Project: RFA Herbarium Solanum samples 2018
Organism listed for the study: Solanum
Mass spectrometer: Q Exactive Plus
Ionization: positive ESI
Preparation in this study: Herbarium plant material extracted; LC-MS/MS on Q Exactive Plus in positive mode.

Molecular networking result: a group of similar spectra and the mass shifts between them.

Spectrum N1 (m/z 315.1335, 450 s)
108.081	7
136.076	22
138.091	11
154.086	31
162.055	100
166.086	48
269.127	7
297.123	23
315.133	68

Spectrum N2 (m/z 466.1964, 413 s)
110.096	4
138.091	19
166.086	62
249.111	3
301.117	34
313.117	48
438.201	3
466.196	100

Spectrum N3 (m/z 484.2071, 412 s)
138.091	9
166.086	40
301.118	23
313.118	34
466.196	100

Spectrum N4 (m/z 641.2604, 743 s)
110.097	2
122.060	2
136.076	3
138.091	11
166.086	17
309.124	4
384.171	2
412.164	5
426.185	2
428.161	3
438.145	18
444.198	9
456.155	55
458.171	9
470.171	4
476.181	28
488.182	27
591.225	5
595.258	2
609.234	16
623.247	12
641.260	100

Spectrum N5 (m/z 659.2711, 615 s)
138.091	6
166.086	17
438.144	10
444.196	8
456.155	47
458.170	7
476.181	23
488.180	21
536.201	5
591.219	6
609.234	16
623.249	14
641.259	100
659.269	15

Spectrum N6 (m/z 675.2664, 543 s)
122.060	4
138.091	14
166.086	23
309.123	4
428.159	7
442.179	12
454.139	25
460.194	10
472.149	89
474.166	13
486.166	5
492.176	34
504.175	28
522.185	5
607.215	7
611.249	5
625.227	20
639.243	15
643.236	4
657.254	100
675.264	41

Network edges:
N5 vs N4: delta m/z 18.011, +H2O
N6 vs N5: delta m/z 15.995, +O
N5 vs N3: delta m/z 175.064, +C10H9NO2
N3 vs N2: delta m/z 18.011, +H2O
N2 vs N1: delta m/z 151.063, +C8H9NO2

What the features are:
N4: [M+H]+ of Cj-PrB (C35H36N4O8); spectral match. C1(CCC(=O)O)=C(C)C(C=C2NC(=O)C(C=C)=C2C)=NC1=C1c2[nH]c(Cc3[nH]c(C=O)c(C)c3CCO)c(C)c2C(=O)C1C(=O)OC
N5: Level 3: related to the [M+H]+ ion of Cj-PrB, C=CC1=C(C)C(=CC2=NC(=C3c4[nH]c(Cc5[nH]c(C=O)c(C)c5CCO)c(C)c4C(=O)C3C(=O)OC)C(CCC(=O)O)=C2C)NC1=O, with +H2O (+18.0106 Da). Ion formula C35H39N4O9+. The link is tentative.
N6: Likely formula C35H38N4O10 ([M+H]+, ion C35H39N4O10+). Class: Tetrapyrroles and derivatives.
N3: Likely formula C25H29N3O7 ([M+H]+, ion C25H30N3O7+).
N2: Best ion formula, uncertain: C25H28N3O6+. Co-elutes with N3, which gives this ion as a fragment: possibly formed in the source.
N1: Fragment formulas: 297.123 C17H17N2O3+, 166.086 C9H12NO2+, 162.055 C9H8NO2+, 154.086 C8H12NO2+. Likely formula C17H18N2O4 ([M+H]+, ion C17H19N2O4+). Estimated probability 0.87.
